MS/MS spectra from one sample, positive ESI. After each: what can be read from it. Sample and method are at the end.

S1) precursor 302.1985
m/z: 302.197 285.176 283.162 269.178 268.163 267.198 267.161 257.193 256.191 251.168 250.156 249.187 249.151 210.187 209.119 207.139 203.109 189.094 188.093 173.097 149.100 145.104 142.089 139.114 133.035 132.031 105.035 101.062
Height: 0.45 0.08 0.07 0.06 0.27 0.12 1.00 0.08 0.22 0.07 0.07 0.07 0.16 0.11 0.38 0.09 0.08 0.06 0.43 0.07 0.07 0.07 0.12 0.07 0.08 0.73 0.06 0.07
ion: [precursor] - - - - - [C15H23O4+ (H2O + NH3 lost)] - [C14H26NO3+ (CH2O2 lost)] - - - [C15H21O3+ (2 H2O + NH3 lost)] [C13H24NO+ (C2H4O4 lost)] [C12H17O3+ (C3H11NO2 lost)] [C13H19O2+ (C2H9NO3 lost)] [C13H15O2+ (C2H13NO3 lost)] - [C8H14NO4+] [C12H13O+] - [C11H13+] - [C9H15O+] - - [C7H5O+] [C5H9O2+]
Interpretation: Ion formula C15H28NO5+; adduct and structure open. (p = 1.00). Elutes at 179 s.

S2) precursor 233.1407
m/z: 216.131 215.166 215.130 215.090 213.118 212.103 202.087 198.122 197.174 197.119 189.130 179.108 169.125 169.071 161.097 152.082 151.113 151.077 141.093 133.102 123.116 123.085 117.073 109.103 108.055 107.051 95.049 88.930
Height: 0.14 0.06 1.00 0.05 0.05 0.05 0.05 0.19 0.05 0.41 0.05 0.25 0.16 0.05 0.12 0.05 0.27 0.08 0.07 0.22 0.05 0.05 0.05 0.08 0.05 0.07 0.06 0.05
ion: - - [C11H19O4+ (H2O lost)] - - - - - - [C11H17O3+ (2 H2O lost)] - [C11H15O2+ (3 H2O lost)] [C10H17O2+ (CH2O2 + H2O lost)] - [C11H13O+ (H8O4 lost)] - [C10H15O+ (CH6O4 lost)] [C9H11O2+ (C2H10O3 lost)] [C8H13O2+ (C3H8O3 lost)] [C10H13+] - - - [C8H13+] - [C7H7O+] [C6H7O+] -
Interpretation: Ion C11H21O5+, likely [M+H]+ of C11H20O5; structure open. (p = 0.95). Elutes at 180 s.
Structure candidates for C11H20O5 [M+H]+, most likely first: 0.19 3-hydroxyundecanedioic acid, O=C(O)CCCCCCCC(O)CC(=O)O; 0.81 other

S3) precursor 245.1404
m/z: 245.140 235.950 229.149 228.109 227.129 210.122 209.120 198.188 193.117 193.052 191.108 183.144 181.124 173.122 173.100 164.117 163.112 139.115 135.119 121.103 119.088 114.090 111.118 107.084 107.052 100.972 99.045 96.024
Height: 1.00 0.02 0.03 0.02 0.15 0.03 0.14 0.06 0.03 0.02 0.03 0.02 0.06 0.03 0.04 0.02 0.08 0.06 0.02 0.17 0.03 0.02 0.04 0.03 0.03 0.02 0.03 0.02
ion: [precursor] - - - [C12H19O4+ (H2O lost)] - [C12H17O3+ (2 H2O lost)] - - - [C12H15O2+ (3 H2O lost)] - [C11H17O2+ (CH2O2 + H2O lost)] - - - [C11H15O+ (CH6O4 lost)] - [C10H15+] [C9H13+] [C9H11+] - [C8H15+] - - - [C5H7O2+] -
Interpretation: Ion formula C12H21O5+; adduct and structure open. (p = 0.94). Elutes at 190 s.

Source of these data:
Organism or sample type: Homo sapiens
MS platform: maXis
Preparation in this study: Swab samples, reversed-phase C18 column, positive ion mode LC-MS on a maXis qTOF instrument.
Material: swab, mouth
Method: C18 column, positive mode, maXis
Data set: Surferbiome Morocco
Keywords: surferbiome, americangut
Accession: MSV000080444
